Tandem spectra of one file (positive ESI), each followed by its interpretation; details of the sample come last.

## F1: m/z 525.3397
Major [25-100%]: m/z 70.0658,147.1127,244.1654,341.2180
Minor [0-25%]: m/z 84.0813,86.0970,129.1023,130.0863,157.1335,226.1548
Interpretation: Likely formula C25H44N6O6 ([M+H]+, ion C25H45N6O6+). (p = 0.98). Energy setting: 35.
Possible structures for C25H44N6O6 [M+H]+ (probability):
- CCC(C)C(NC(=O)C(C)N)C(=O)N1CCCC1C(=O)N1CCCC1C(=O)NC(CCCCN)C(=O)O (in silico): 15%
- CC(C)CC(NC(=O)C(C)N)C(=O)N1CCCC1C(=O)N1CCCC1C(=O)NC(CCCCN)C(=O)O (in silico): 9%
- none of these: 76%
Peak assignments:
- 70.0658 C4H8N+
- 84.0813 C5H10N+
- 86.0970 C5H12N+
- 129.1023 C6H13N2O+
- 130.0863 C6H12NO2+
- 147.1127 C6H15N2O2+
- 157.1335 C8H17N2O+
- 226.1548 C11H20N3O2+
- 244.1654 C11H22N3O3+
- 341.2180 C16H29N4O4+ (C9H16N2O2 lost)

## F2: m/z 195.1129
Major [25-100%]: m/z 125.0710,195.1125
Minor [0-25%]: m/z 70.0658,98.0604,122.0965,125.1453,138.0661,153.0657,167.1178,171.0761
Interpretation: Composition C10H15N2O2+; not identified further. Class: Carboxylic acids and derivatives. (p = 1.00). Energy setting: 35.
Possible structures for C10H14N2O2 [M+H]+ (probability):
- O=C1C2CCCN2C(=O)C2CCCN12: 46%
- C=CCC1NC(=O)C2CCCN2C1=O: 9%
- 3,6-bis(prop-2-enyl)piperazine-2,5-dione, C=CCC1NC(=O)C(CC=C)NC1=O: 3%
- none of these: 42%
Peak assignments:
- 70.0658 C4H8N+ (C6H7NO2 lost)
- 98.0604 C5H8NO+ (C5H7NO lost)
- 125.0710 C6H9N2O+ (C4H6O lost)
- 153.0657 C7H9N2O2+ (C3H6 lost)
- 167.1178 C9H15N2O+ (CO lost)
- 195.1125 precursor

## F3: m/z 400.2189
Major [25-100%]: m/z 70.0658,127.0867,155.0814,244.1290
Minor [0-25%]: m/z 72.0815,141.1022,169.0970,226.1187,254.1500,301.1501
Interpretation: Likely formula C17H29N5O6 ([M+H]+, ion C17H30N5O6+). (p = 0.95). Energy setting: 35.
Possible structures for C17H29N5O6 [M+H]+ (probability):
- CC(NC(=O)C1CCCN1C(=O)CNC(=O)C(N)C(C)C)C(=O)NCC(=O)O (in silico): 20%
- none of these: 80%
Peak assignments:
- 70.0658 C4H8N+
- 72.0815 C4H10N+
- 127.0867 C6H11N2O+
- 141.1022 C7H13N2O+
- 155.0814 C7H11N2O2+
- 169.0970 C8H13N2O2+
- 226.1187 C10H16N3O3+ (C7H14N2O3 lost)
- 244.1290 C10H18N3O4+ (C7H12N2O2 lost)
- 254.1500 C12H20N3O3+ (C5H10N2O3 lost)
- 301.1501 C12H21N4O5+ (C5H9NO lost)

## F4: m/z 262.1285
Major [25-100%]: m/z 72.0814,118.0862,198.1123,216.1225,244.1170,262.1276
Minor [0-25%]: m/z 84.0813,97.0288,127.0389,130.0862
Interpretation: Composition C11H20NO6+; not identified further. Class: Carboxylic acids and derivatives. (p = 1.00). Energy setting: 35.
Possible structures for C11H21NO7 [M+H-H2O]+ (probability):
- N-(1-Deoxy-1-fructosyl)valine, CC(C)C(NCC1(O)OC(CO)C(O)C1O)C(=O)O: 16%
- CC(C)C(NCC(=O)C(O)C(O)C(O)CO)C(=O)O: 10%
- N-(1-deoxy-fructopyranos-1-yl)-valine betaine, CC(C)C(NCC1(O)OCC(O)C(O)C1O)C(=O)O: 4%
- none of these: 70%
Peak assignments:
- 72.0814 C4H10N+ (C7H10O6 lost)
- 84.0813 C5H10N+ (C6H10O6 lost)
- 97.0288 C5H5O2+ (C6H15NO4 lost)
- 118.0862 C5H12NO2+ (C6H8O4 lost)
- 127.0389 C6H7O3+ (C5H13NO3 lost)
- 130.0862 C6H12NO2+ (C5H8O4 lost)
- 198.1123 C10H16NO3+ (CH2O2 + H2O lost)
- 216.1225 C10H18NO4+ (CH2O2 lost)
- 262.1276 precursor

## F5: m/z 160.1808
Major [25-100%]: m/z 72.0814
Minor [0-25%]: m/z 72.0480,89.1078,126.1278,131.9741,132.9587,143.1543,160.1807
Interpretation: Composition C8H22N3+; not identified further. (p = 1.00). Energy setting: 35.
Peak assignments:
- 72.0814 C4H10N+ (C4H12N2 lost)
- 160.1807 precursor

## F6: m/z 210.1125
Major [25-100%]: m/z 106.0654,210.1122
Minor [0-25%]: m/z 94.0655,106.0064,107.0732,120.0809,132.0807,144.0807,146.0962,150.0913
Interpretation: Composition C11H16NO3+; not identified further. (p = 1.00). Energy setting: 35.
Peak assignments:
- 94.0655 C6H8N+ (C5H8O3 lost)
- 106.0654 C7H8N+ (C4H8O3 lost)
- 120.0809 C8H10N+ (C3H6O3 lost)
- 132.0807 C9H10N+ (C2H6O3 lost)
- 144.0807 C10H10N+ (CH6O3 lost)
- 210.1122 precursor

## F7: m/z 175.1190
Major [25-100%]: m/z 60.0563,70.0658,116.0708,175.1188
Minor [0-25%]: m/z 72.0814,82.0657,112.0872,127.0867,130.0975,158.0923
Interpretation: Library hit: Arginine; C6H14N4O2; [M+H]+; N=C(N)NCCCC(N)C(=O)O. Regioisomers cannot be ruled out by MS2. Energy setting: 35.
Peak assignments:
- 70.0658 C4H8N+ (C2H7N3O2 lost)
- 72.0814 C4H10N+ (C2H5N3O2 lost)
- 112.0872 C5H10N3+ (CH5NO2 lost)
- 116.0708 C5H10NO2+ (piece *CCCC(N)C(=O)O)
- 130.0975 C5H12N3O+ (CH3NO lost)
- 158.0923 C6H12N3O2+ (NH3 lost)
- 175.1188 precursor

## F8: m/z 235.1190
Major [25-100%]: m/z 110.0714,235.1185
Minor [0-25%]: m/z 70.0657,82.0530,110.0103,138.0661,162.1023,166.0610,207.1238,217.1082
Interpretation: Composition C11H15N4O2+; not identified further. Class: Carboxylic acids and derivatives. (p = 1.00). Energy setting: 35.
Peak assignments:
- 70.0657 C4H8N+ (C7H7N3O2 lost)
- 110.0714 C5H8N3+ (C6H7NO2 lost)
- 138.0661 C6H8N3O+ (C5H7NO lost)
- 162.1023 C9H12N3+ (C2H3NO2 lost)
- 166.0610 C7H8N3O2+ (C4H7N lost)
- 207.1238 C10H15N4O+ (CO lost)
- 217.1082 C11H13N4O+ (H2O lost)
- 235.1185 precursor

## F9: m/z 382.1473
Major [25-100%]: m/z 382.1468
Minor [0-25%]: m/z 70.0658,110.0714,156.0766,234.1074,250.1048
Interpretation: Not annotated. Energy setting: 35.

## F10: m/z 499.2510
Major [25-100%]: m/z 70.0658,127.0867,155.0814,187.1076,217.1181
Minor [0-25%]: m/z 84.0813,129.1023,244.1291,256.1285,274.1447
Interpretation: Likely formula C21H34N6O8 ([M+H]+, ion C21H35N6O8+). (p = 0.95). Energy setting: 35.
Possible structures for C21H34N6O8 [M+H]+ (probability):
- CC(NC(=O)C1CCCN1C(=O)CN)C(=O)NCC(=O)N1CCCC1C(=O)NC(C(=O)O)C(C)O (in silico): 11%
- none of these: 89%
Peak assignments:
- 70.0658 C4H8N+
- 84.0813 C5H10N+
- 127.0867 C6H11N2O+
- 129.1023 C6H13N2O+
- 155.0814 C7H11N2O2+
- 187.1076 C8H15N2O3+
- 217.1181 C9H17N2O4+
- 244.1291 C10H18N3O4+
- 274.1447 C16H20NO3+

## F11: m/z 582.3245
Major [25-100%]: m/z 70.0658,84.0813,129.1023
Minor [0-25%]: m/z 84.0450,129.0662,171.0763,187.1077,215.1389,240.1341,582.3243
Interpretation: Composition C26H44N7O8+; not identified further. (p = 0.93). Energy setting: 35.
Peak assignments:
- 70.0658 C4H8N+
- 84.0450 C4H6NO+
- 84.0813 C5H10N+
- 129.0662 C5H9N2O2+
- 129.1023 C6H13N2O+
- 187.1077 C8H15N2O3+
- 215.1389 C10H19N2O3+
- 240.1341 C11H18N3O3+
- 582.3243 precursor

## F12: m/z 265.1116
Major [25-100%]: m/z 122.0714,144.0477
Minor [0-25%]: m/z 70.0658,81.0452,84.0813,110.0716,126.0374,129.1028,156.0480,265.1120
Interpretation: Composition C12H17N4OS+; not identified further. (p = 1.00). Energy setting: 35.
Peak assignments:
- 70.0658 C4H8N+ (C8H9N3OS lost)
- 81.0452 C4H5N2+ (C8H12N2OS lost)
- 84.0813 C5H10N+ (C7H7N3OS lost)
- 110.0716 C5H8N3+ (C7H9NOS lost)
- 122.0714 C6H8N3+ (C6H9NOS lost)
- 126.0374 C6H8NS+ (C6H9N3O lost)
- 129.1028 C6H13N2O+ (C6H4N2S lost)
- 144.0477 C6H10NOS+ (C6H7N3 lost)
- 156.0480 C7H10NOS+ (C5H7N3 lost)
- 265.1120 precursor

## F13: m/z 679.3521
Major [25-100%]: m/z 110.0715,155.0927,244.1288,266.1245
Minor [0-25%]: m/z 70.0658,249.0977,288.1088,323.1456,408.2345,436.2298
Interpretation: Likely formula C29H46N10O9 ([M+H]+, ion C29H47N10O9+). Class: Polypeptides. (p = 1.00). Energy setting: 35.
Possible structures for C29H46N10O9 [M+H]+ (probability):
- CC(C)CC(NC(=O)CNC(=O)C(CCC(N)=O)NC(=O)C(N)Cc1cnc[nH]1)C(=O)N1CCCC1C(=O)NC(CCC(N)=O)C(=O)O: 42%
- CCC(C)C(NC(=O)CNC(=O)C(CCC(N)=O)NC(=O)C(N)Cc1cnc[nH]1)C(=O)N1CCCC1C(=O)NC(CCC(N)=O)C(=O)O (in silico): 5%
- none of these: 53%
Peak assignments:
- 70.0658 C4H8N+
- 110.0715 C5H8N3+
- 155.0927 C6H11N4O+
- 244.1288 C10H18N3O4+
- 323.1456 C12H23N2O8+
- 408.2345 C17H34N3O8+

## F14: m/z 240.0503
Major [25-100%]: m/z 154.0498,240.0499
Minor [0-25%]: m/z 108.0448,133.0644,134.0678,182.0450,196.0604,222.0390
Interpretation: Likely formula C10H9NO6 ([M+H]+, ion C10H10NO6+). (p = 0.88). Energy setting: 35.
Peak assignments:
- 108.0448 C6H6NO+ (C4H4O5 lost)
- 133.0644 C9H9O+ (CHNO5 lost)
- 154.0498 C7H8NO3+ (C3H2O3 lost)
- 182.0450 C8H8NO4+ (C2H2O2 lost)
- 196.0604 C9H10NO4+ (CO2 lost)
- 240.0499 precursor

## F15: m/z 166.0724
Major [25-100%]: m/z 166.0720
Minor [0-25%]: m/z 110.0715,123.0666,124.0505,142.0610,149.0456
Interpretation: Likely formula C6H7N5O ([M+H]+, ion C6H8N5O+). (p = 0.98). Energy setting: 35.
Possible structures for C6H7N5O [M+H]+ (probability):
- 7-MeG, Cn1cnc2nc(N)nc(O)c21: 32%
- 9-Methylguanine, Cn1cnc2c(O)nc(N)nc21: 9%
- 2-amino-6,7-dihydro-3H-pteridin-4-one, Nc1nc2c(c(=O)[nH]1)=NCCN=2: 6%
- none of these: 53%
Peak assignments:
- 110.0715 C5H8N3+ (CN2O lost)
- 123.0666 C5H7N4+ (HNCO lost)
- 124.0505 C5H6N3O+ (CH2N2 lost)
- 149.0456 C6H5N4O+ (NH3 lost)
- 166.0720 precursor

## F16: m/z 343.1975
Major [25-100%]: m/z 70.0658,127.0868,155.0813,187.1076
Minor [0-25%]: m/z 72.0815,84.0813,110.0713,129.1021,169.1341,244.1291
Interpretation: Likely formula C15H26N4O5 ([M+H]+, ion C15H27N4O5+). Class: Polypeptides. (p = 0.97). Energy setting: 35.
Possible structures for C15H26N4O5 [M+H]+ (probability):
- CC(NC(=O)C1CCCN1C(=O)CNC(=O)C(N)C(C)C)C(=O)O (in silico): 23%
- none of these: 77%
Peak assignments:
- 70.0658 C4H8N+
- 72.0815 C4H10N+
- 84.0813 C5H10N+
- 110.0713 C5H8N3+
- 127.0868 C6H11N2O+
- 129.1021 C6H13N2O+
- 155.0813 C7H11N2O2+ (C8H16N2O3 lost)
- 169.1341 C9H17N2O+ (C6H10N2O4 lost)
- 187.1076 C8H15N2O3+ (C7H12N2O2 lost)
- 244.1291 C10H18N3O4+ (C5H9NO lost)

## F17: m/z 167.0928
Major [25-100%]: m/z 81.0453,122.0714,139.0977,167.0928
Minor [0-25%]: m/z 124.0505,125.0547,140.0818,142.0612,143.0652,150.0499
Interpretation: Composition C7H11N4O+; not identified further. (p = 0.99). Energy setting: 35.
Peak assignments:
- 81.0453 C4H5N2+ (C3H6N2O lost)
- 122.0714 C6H8N3+ (CH3NO lost)
- 124.0505 C5H6N3O+ (C2H5N lost)
- 139.0977 C6H11N4+ (CO lost)
- 140.0818 C6H10N3O+ (HCN lost)
- 167.0928 precursor

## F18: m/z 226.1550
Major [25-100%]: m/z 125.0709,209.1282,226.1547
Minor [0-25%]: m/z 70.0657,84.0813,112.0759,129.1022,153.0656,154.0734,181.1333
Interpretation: Composition C11H20N3O2+; not identified further. (p = 0.99). Energy setting: 35.
Peak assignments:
- 70.0657 C4H8N+ (C7H12N2O2 lost)
- 84.0813 C5H10N+ (C6H10N2O2 lost)
- 125.0709 C6H9N2O+ (C5H11NO lost)
- 181.1333 C10H17N2O+ (CH3NO lost)
- 209.1282 C11H17N2O2+ (NH3 lost)
- 226.1547 precursor

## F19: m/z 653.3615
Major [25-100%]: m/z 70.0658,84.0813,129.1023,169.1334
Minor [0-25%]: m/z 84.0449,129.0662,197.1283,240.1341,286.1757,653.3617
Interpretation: Likely formula C29H48N8O9 ([M+H]+, ion C29H49N8O9+). (p = 0.96). Energy setting: 35.
Possible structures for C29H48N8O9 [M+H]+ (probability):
- CC(NC(=O)C(NC(=O)C1CCCN1C(=O)C(CCCCN)NC(=O)C(CCC(N)=O)NC(=O)C1CCC(=O)N1)C(C)C)C(=O)O (in silico): 10%
- none of these: 90%
Peak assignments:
- 70.0658 C4H8N+
- 84.0449 C4H6NO+
- 84.0813 C5H10N+
- 129.0662 C5H9N2O2+
- 129.1023 C6H13N2O+
- 169.1334 C9H17N2O+
- 197.1283 C10H17N2O2+
- 240.1341 C11H18N3O3+
- 286.1757 C13H24N3O4+
- 653.3617 precursor

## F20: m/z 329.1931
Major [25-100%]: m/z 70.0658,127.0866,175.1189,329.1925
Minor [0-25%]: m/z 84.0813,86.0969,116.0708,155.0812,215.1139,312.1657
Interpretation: Likely formula C13H24N6O4 ([M+H]+, ion C13H25N6O4+). (p = 0.96). Energy setting: 35.
Possible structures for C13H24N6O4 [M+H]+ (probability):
- H-Gly-Pro-Arg-OH, NCC(=O)N1CCCC1C(=O)NC(CCCN=C(N)N)C(=O)O: 42%
- prolylglycylarginine, NC(N)=NCCCC(NC(=O)CNC(=O)C1CCCN1)C(=O)O: 4%
- none of these: 54%
Peak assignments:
- 70.0658 C4H8N+
- 84.0813 C5H10N+
- 86.0969 C5H12N+
- 116.0708 C5H10NO2+
- 127.0866 C6H11N2O+
- 155.0812 C7H11N2O2+ (C6H14N4O2 lost)
- 175.1189 C6H15N4O2+ (C7H10N2O2 lost)
- 215.1139 C8H15N4O3+ (C5H10N2O lost)
- 329.1925 precursor
